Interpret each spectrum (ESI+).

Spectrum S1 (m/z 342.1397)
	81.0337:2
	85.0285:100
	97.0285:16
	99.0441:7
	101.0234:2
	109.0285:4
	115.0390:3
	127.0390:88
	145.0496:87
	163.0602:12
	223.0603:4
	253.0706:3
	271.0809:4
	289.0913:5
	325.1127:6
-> C12H24NO10+; most likely C12H20O10 as [M+NH4]+. No structure assigned. (p = 1.00). Eluted at 1.0 min.
Peak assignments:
85.0285 C4H5O2+
97.0285 C5H5O2+
99.0441 C5H7O2+
127.0390 C6H7O3+
145.0496 C6H9O4+
163.0602 C6H11O5+
223.0603 C11H11O5+
271.0809 C12H15O7+
289.0913 C12H17O8+
325.1127 C12H21O10+
Chance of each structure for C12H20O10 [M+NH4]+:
11% bis-fructose 2',1:2,1'-dianhydride, OCC1OC2(COC3(CO2)OC(CO)C(O)C3O)C(O)C1O
10% OCC1OC(O)C(O)C(O)C1OC1OC2COC(C2O)C1O
10% OCC1OC2OCC3(OCC(O)C(O)C3O)OC2C(O)C1O
10% OCC1OC2OC3C(OC(CO)C(O)C3O)OC2C(O)C1O
9% OCC1OC2OCC3(OC(CO)C(O)C3O)OC2C(O)C1O
50% not listed

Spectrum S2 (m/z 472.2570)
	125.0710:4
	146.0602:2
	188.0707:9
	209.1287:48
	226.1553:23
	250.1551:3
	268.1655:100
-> Unknown. Eluted at 1.0 min.

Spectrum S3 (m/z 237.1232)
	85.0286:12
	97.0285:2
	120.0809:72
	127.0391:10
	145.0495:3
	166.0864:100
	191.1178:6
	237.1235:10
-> C12H17N2O3+; most likely C12H16N2O3 as [M+H]+. No structure assigned. Class: Carboxylic acids and derivatives. (p = 0.98). Eluted at 1.1 min.
Peak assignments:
85.0286 C4H5O2+
120.0809 C8H10N+
127.0391 C6H7O3+
166.0864 C9H12NO2+
191.1178 C11H15N2O+
237.1235 C12H17N2O3+ (precursor)
Chance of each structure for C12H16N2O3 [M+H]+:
30% Ala-phe, CC(N)C(=O)NC(Cc1ccccc1)C(=O)O
70% not listed

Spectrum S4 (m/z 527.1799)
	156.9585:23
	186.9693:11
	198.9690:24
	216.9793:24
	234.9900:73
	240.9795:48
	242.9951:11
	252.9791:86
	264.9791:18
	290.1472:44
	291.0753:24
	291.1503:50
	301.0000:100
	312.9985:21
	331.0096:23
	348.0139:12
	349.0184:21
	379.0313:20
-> No annotation. Eluted at 1.1 min.

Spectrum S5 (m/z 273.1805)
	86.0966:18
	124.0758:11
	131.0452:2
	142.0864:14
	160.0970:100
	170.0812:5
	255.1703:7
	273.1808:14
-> C13H25N2O4+; most likely C13H24N2O4 as [M+H]+. No structure assigned. Class: Carboxylic acids and derivatives. (p = 0.98). Eluted at 1.1 min.
Peak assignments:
86.0966 C5H12N+
124.0758 C7H10NO+
142.0864 C7H12NO2+
160.0970 C7H14NO3+
170.0812 C8H12NO3+
255.1703 C13H23N2O3+
273.1808 C13H25N2O4+ (precursor)
Chance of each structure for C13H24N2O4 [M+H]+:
14% CC(C)CC(N)C(=O)N1CCCC1C(O)CC(=O)O (in silico)
5% CCC(C)C(N)C(=O)N1CCCC1C(O)CC(=O)O (in silico)
81% not listed

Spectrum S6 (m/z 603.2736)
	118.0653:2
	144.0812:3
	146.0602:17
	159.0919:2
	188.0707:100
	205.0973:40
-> Not annotated. Eluted at 1.1 min.

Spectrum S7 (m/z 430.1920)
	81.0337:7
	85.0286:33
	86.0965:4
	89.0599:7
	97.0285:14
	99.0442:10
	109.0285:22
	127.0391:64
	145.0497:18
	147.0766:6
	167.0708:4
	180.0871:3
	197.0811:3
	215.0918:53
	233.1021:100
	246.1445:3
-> C16H32NO12+; most likely C16H28O12 as [M+NH4]+. No structure assigned. Class: Organooxygen compounds. (p = 0.99). Eluted at 1.1 min.
Peak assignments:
81.0337 C5H5O+
85.0286 C4H5O2+
89.0599 C4H9O2+
97.0285 C5H5O2+
99.0442 C5H7O2+
109.0285 C6H5O2+
127.0391 C6H7O3+
145.0497 C6H9O4+
167.0708 C9H11O3+
215.0918 C10H15O5+
233.1021 C10H17O6+
Chance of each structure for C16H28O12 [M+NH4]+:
12% CC(C)C(=O)OCC1OC(OC2OC(CO)C(O)C(O)C2O)C(O)C(O)C1O
10% CC(C)C(=O)OC1C(OC2OC(CO)C(O)C(O)C2O)OC(CO)C(O)C1O
8% CC(C)C(=O)OCC1(OC2OC(CO)C(O)C(O)C2O)OC(CO)C(O)C1O
8% CC(C)C(=O)OC1C(CO)OC(OC2(CO)OC(CO)C(O)C2O)C(O)C1O
8% CCCC(=O)OCC1OC(OC2(CO)OC(CO)C(O)C2O)C(O)C(O)C1O
54% not listed

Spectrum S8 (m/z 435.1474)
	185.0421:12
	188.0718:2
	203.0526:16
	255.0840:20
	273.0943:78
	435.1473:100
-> C16H28NaO12+; most likely C16H28O12 as [M+Na]+. No structure assigned. (p = 0.98). Eluted at 1.1 min.
Peak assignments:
185.0421 C6H10NaO5+
203.0526 C6H12NaO6+
255.0840 C10H16NaO6+
273.0943 C10H18NaO7+
435.1473 C16H28NaO12+ (precursor)

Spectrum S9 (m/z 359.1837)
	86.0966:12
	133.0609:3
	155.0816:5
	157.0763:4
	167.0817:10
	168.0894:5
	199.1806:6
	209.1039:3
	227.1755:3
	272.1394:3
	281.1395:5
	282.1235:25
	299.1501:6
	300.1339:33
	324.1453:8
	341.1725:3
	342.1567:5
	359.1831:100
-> C17H23N6O3+; most likely C17H22N6O3 as [M+H]+. No structure assigned. (p = 0.97). Eluted at 1.1 min.
Peak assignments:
86.0966 C5H12N+
133.0609 C4H9N2O3+
155.0816 C7H11N2O2+
157.0763 C10H9N2+
167.0817 C8H11N2O2+
168.0894 C8H12N2O2+•
209.1039 C9H13N4O2+
272.1394 C15H18N3O2+
281.1395 C16H17N4O+
282.1235 C16H16N3O2+
299.1501 C16H19N4O2+
300.1339 C16H18N3O3+
324.1453 C17H18N5O2+
341.1725 C17H21N6O2+
342.1567 C17H20N5O3+
359.1831 C17H23N6O3+ (precursor)
Chance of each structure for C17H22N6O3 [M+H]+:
49% NC(N)=NCCCC1NC(=O)C2CC3(O)c4ccccc4NC3N2C1=O
51% not listed

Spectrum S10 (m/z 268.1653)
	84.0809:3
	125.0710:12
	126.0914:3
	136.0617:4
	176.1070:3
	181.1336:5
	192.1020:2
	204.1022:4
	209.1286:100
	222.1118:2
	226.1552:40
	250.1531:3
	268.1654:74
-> The ion is C13H22N3O3+. Class: Carboxylic acids and derivatives. (p = 1.00). Eluted at 1.1 min.
Peak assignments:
125.0710 C6H9N2O+
181.1336 C10H17N2O+
204.1022 C12H14NO2+
209.1286 C11H17N2O2+
226.1552 C11H20N3O2+
268.1654 C13H22N3O3+ (precursor)

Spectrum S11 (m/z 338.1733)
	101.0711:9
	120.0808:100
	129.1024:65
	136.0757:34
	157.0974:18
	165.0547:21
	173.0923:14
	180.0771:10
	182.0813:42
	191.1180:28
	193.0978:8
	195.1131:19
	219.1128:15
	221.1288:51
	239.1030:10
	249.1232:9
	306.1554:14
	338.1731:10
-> C16H24N3O5+; most likely C16H23N3O5 as [M+H]+. No structure assigned. (p = 0.96). Eluted at 1.2 min.
Peak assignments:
101.0711 C4H9N2O+
120.0808 C8H10N+
129.1024 C6H13N2O+
136.0757 C8H10NO+
157.0974 C7H13N2O2+
165.0547 C9H9O3+
173.0923 C7H13N2O3+
180.0771 C8H10N3O2+
182.0813 C9H12NO3+
191.1180 C11H15N2O+
193.0978 C10H13N2O2+
195.1131 C10H15N2O2+
219.1128 C12H15N2O2+
221.1288 C12H17N2O2+
239.1030 C11H15N2O4+
249.1232 C13H17N2O3+
338.1731 C16H24N3O5+ (precursor)
Chance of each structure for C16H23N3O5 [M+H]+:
8% Gly-Val-Tyr, CC(C)C(NC(=O)CN)C(=O)NC(Cc1ccc(O)cc1)C(=O)O
6% Val-Gly-Tyr, CC(C)C(N)C(=O)NCC(=O)NC(Cc1ccc(O)cc1)C(=O)O
86% not listed

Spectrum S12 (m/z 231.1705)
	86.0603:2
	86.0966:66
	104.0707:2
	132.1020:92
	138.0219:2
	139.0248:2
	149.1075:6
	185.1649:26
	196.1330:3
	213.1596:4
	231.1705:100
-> C11H23N2O3+; most likely C11H22N2O3 as [M+H]+. No structure assigned. Class: Carboxylic acids and derivatives. (p = 0.96). Eluted at 1.2 min.
Peak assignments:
86.0966 C5H12N+
132.1020 C6H14NO2+
149.1075 C9H13N2+
185.1649 C10H21N2O+
231.1705 C11H23N2O3+ (precursor)
Chance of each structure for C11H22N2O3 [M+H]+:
6% Valylleucine, CC(C)CC(NC(=O)C(N)C(C)C)C(=O)O
6% ValylIsoleucine, CCC(C)C(NC(=O)C(N)C(C)C)C(=O)O
88% not listed

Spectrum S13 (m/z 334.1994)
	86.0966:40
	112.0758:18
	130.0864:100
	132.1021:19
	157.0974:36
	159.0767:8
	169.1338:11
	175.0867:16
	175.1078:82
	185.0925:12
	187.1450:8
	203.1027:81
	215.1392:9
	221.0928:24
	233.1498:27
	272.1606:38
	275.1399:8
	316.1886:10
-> C14H28N3O6+; most likely C14H27N3O6 as [M+H]+. No structure assigned. (p = 0.99). Eluted at 1.2 min.
Peak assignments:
86.0966 C5H12N+
112.0758 C6H10NO+
130.0864 C6H12NO2+
132.1021 C6H14NO2+
157.0974 C7H13N2O2+
159.0767 C6H11N2O3+
169.1338 C9H17N2O+
175.0867 C10H11N2O+
175.1078 C7H15N2O3+
185.0925 C8H13N2O3+
187.1450 C9H19N2O2+
203.1027 C8H15N2O4+
215.1392 C10H19N2O3+
221.0928 C11H13N2O3+
233.1498 C10H21N2O4+
272.1606 C12H22N3O4+
316.1886 C14H26N3O5+

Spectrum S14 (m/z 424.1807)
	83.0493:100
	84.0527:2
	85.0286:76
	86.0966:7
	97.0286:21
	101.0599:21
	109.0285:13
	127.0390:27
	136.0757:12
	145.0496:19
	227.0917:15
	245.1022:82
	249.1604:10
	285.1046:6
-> The ion is C17H30NO11+. (p = 0.94). Eluted at 1.2 min.
Peak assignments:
83.0493 C5H7O+
85.0286 C4H5O2+
97.0286 C5H5O2+
101.0599 C5H9O2+
109.0285 C6H5O2+
127.0390 C6H7O3+
145.0496 C6H9O4+
227.0917 C11H15O5+
245.1022 C11H17O6+

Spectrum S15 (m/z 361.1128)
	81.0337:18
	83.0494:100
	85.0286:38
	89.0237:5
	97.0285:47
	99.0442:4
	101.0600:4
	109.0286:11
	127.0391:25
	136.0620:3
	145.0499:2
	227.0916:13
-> Ion formula probably C15H21O10+. (p = 0.86). Eluted at 1.2 min.
Peak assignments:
81.0337 C5H5O+
83.0494 C5H7O+
85.0286 C4H5O2+
89.0237 C3H5O3+
97.0285 C5H5O2+
99.0442 C5H7O2+
109.0286 C6H5O2+
127.0391 C6H7O3+
227.0916 C11H15O5+

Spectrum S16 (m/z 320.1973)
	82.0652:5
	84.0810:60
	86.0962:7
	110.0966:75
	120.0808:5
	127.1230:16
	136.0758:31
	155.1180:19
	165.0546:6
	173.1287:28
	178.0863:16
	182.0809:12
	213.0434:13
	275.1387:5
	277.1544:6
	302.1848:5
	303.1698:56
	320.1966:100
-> Best formula C17H25N3O3 as [M+H]+; not identified further. Eluted at 1.3 min.
Peak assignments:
82.0652 C5H8N+
84.0810 C5H10N+
86.0962 C5H12N+
110.0966 C7H12N+
120.0808 C8H10N+
127.1230 C7H15N2+
136.0758 C8H10NO+
155.1180 C8H15N2O+
165.0546 C9H9O3+
173.1287 C8H17N2O2+
178.0863 C10H12NO2+
182.0809 C9H12NO3+
275.1387 C15H19N2O3+
277.1544 C15H21N2O3+
302.1848 C17H24N3O2+
303.1698 C17H23N2O3+
320.1966 C17H26N3O3+ (precursor)

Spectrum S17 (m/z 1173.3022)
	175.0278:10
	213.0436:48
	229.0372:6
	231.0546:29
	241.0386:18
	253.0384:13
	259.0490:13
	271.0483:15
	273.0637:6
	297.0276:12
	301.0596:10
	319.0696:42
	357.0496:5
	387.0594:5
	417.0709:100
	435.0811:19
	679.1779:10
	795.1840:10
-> Unassigned. Eluted at 1.3 min.

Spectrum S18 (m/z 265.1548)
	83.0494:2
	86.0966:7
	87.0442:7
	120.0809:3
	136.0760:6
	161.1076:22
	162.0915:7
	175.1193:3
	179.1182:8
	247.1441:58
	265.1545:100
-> C14H21N2O3+; most likely C14H20N2O3 as [M+H]+. No structure assigned. (p = 0.84). Eluted at 1.3 min.
Peak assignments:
86.0966 C5H12N+
87.0442 C4H7O2+
120.0809 C8H10N+
136.0760 C8H10NO+
161.1076 C10H13N2+
162.0915 C10H12NO+
179.1182 C10H15N2O+
247.1441 C14H19N2O2+
265.1545 C14H21N2O3+ (precursor)

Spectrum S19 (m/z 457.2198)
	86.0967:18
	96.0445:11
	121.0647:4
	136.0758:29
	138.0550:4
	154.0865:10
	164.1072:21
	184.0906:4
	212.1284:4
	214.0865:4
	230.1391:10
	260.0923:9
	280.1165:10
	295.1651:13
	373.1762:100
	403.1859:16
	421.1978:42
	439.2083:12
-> C21H33N2O9+; most likely C21H32N2O9 as [M+H]+. No structure assigned. Class: Carboxylic acids and derivatives. (p = 0.90). Eluted at 1.3 min.
Peak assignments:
86.0967 C5H12N+
96.0445 C5H6NO+
121.0647 C8H9O+
136.0758 C8H10NO+
138.0550 C7H8NO2+
154.0865 C8H12NO2+
164.1072 C10H14NO+
230.1391 C11H20NO4+
280.1165 C14H18NO5+
295.1651 C15H23N2O4+
373.1762 C20H25N2O5+
403.1859 C21H27N2O6+
421.1978 C21H29N2O7+
439.2083 C21H31N2O8+

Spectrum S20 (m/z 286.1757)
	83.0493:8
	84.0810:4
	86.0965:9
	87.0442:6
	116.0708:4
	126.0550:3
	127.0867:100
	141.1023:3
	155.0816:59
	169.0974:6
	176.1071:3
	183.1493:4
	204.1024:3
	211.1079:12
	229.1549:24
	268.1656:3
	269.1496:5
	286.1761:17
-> C13H24N3O4+; most likely C13H23N3O4 as [M+H]+. No structure assigned. Class: Polypeptides. (p = 0.96). Eluted at 1.3 min.
Peak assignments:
83.0493 C5H7O+
84.0810 C5H10N+
86.0965 C5H12N+
87.0442 C4H7O2+
127.0867 C6H11N2O+
155.0816 C7H11N2O2+
169.0974 C8H13N2O2+
183.1493 C10H19N2O+
211.1079 C10H15N2O3+
229.1549 C11H21N2O3+
269.1496 C13H21N2O4+
286.1761 C13H24N3O4+ (precursor)
Chance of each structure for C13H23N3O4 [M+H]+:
23% Gly-Pro-Leu, CC(C)CC(NC(=O)C1CCCN1C(=O)CN)C(=O)O
19% Gly-Pro-Ile, CCC(C)C(NC(=O)C1CCCN1C(=O)CN)C(=O)O
58% not listed

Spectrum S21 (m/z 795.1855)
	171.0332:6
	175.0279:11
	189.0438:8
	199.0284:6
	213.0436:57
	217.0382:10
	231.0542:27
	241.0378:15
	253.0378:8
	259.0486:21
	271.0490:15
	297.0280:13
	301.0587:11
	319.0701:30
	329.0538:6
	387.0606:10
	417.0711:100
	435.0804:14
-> Unassigned. Eluted at 1.3 min.

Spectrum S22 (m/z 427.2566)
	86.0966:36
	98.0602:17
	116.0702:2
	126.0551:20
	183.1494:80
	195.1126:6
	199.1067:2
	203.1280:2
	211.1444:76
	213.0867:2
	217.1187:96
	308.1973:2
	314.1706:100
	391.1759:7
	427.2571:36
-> C20H35N4O6+; most likely C20H34N4O6 as [M+H]+. No structure assigned. Class: Polypeptides. (p = 1.00). Eluted at 1.3 min.
Peak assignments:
86.0966 C5H12N+
98.0602 C5H8NO+
126.0551 C6H8NO2+
183.1494 C10H19N2O+
195.1126 C10H15N2O2+
211.1444 C11H19N2O2+
217.1187 C9H17N2O4+
314.1706 C14H24N3O5+
427.2571 C20H35N4O6+ (precursor)
Chance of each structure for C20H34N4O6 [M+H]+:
12% CC(C)CC(N)C(=O)N1CCCC1C(=O)N1CCCC1C(=O)NC(C(=O)O)C(C)O (in silico)
8% CCC(C)C(N)C(=O)N1CCCC1C(=O)N1CCCC1C(=O)NC(C(=O)O)C(C)O (in silico)
80% not listed

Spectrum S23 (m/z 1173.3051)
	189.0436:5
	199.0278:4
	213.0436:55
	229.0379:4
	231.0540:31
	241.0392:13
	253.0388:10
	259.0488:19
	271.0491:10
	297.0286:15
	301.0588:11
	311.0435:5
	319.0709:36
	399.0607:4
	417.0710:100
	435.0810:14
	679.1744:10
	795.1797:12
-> Unassigned. Eluted at 1.3 min.

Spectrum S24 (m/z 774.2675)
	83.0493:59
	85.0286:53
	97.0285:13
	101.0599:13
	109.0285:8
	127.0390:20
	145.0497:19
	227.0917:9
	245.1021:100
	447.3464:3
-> The ion is C30H48NO22+. (p = 0.94). Eluted at 1.3 min.
Peak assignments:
83.0493 C5H7O+
85.0286 C4H5O2+
97.0285 C5H5O2+
101.0599 C5H9O2+
109.0285 C6H5O2+
127.0390 C6H7O3+
145.0497 C6H9O4+
227.0917 C11H15O5+
245.1021 C11H17O6+

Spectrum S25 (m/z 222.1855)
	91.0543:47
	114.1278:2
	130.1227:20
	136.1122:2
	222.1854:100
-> C14H24NO+; most likely C14H24NO as [M]+. No structure assigned. Class: Benzene and substituted derivatives. (p = 0.81). Eluted at 1.3 min.
Peak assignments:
91.0543 C7H7+
130.1227 C7H16NO+
136.1122 C9H14N+
222.1854 C14H24NO+ (precursor)
Chance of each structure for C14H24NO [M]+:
19% C[N+](C)(CCCCCO)Cc1ccccc1 (in silico)
81% not listed

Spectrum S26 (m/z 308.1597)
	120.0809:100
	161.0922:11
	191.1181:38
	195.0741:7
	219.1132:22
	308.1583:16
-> C15H22N3O4+; most likely C15H21N3O4 as [M+H]+. No structure assigned. Class: Polypeptides. (p = 0.97). Eluted at 1.3 min.
Peak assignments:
120.0809 C8H10N+
161.0922 C6H13N2O3+
191.1181 C11H15N2O+
219.1132 C12H15N2O2+
308.1583 C15H22N3O4+ (precursor)
Chance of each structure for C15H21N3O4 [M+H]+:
45% Phe-Ala-Ala, CC(NC(=O)C(C)NC(=O)C(N)Cc1ccccc1)C(=O)O
4% H-Ala-Phe-Ala-OH, CC(N)C(=O)NC(Cc1ccccc1)C(=O)NC(C)C(=O)O
51% not listed

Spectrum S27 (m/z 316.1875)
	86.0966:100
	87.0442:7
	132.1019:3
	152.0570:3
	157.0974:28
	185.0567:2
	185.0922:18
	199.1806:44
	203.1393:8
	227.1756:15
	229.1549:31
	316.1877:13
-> C14H26N3O5+; most likely C14H25N3O5 as [M+H]+. No structure assigned. (p = 0.97). Eluted at 1.4 min.
Peak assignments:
86.0966 C5H12N+
87.0442 C4H7O2+
157.0974 C7H13N2O2+
185.0922 C8H13N2O3+
199.1806 C11H23N2O+
203.1393 C9H19N2O3+
227.1756 C12H23N2O2+
229.1549 C11H21N2O3+
316.1877 C14H26N3O5+ (precursor)
Chance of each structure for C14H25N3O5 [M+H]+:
14% Ser-Leu-Pro, CC(C)CC(NC(=O)C(N)CO)C(=O)N1CCCC1C(=O)O
5% Ser-Ile-Pro, CCC(C)C(NC(=O)C(N)CO)C(=O)N1CCCC1C(=O)O
4% Leu-Ser-Pro, CC(C)CC(N)C(=O)NC(CO)C(=O)N1CCCC1C(=O)O
77% not listed

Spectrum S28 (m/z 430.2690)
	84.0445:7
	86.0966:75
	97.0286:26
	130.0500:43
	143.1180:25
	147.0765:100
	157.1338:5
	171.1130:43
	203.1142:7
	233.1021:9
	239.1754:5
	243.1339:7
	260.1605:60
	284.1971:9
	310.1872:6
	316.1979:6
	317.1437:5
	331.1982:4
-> C19H36N5O6+; most likely C19H35N5O6 as [M+H]+. No structure assigned. Class: Polypeptides. (p = 0.95). Eluted at 1.4 min.
Peak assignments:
84.0445 C4H6NO+
86.0966 C5H12N+
97.0286 C5H5O2+
130.0500 C5H8NO3+
143.1180 C7H15N2O+
147.0765 C5H11N2O3+
157.1338 C8H17N2O+
171.1130 C8H15N2O2+
203.1142 C7H15N4O3+
239.1754 C13H23N2O2+
243.1339 C11H19N2O4+
260.1605 C11H22N3O4+
284.1971 C14H26N3O3+
310.1872 C14H24N5O3+
316.1979 C13H26N5O4+
Chance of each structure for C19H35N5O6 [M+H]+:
9% CC(C)CC(NC(=O)C(NC(=O)C(C)N)C(C)C)C(=O)NC(CCC(N)=O)C(=O)O (in silico)
3% CCC(C)C(NC(=O)C(NC(=O)C(C)N)C(C)C)C(=O)NC(CCC(N)=O)C(=O)O (in silico)
88% not listed

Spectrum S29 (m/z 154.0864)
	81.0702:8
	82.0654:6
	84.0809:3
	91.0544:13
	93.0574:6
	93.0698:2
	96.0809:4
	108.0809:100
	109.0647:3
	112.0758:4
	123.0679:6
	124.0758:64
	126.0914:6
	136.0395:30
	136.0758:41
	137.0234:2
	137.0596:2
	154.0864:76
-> The ion is C8H12NO2+. (p = 0.99). Eluted at 1.4 min.
Peak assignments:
81.0702 C6H9+
82.0654 C5H8N+
91.0544 C7H7+
108.0809 C7H10N+
112.0758 C6H10NO+
124.0758 C7H10NO+
126.0914 C7H12NO+
136.0758 C8H10NO+
154.0864 C8H12NO2+ (precursor)

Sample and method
Source: Amycolatopsis
Acquired on: Q-Exactive
Study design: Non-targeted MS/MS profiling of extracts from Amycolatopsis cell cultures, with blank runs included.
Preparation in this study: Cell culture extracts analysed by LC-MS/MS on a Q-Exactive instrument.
Method: Q-Exactive LC-MS/MS
Material: cell culture extract
Dataset: Amycolatopsis Extracts
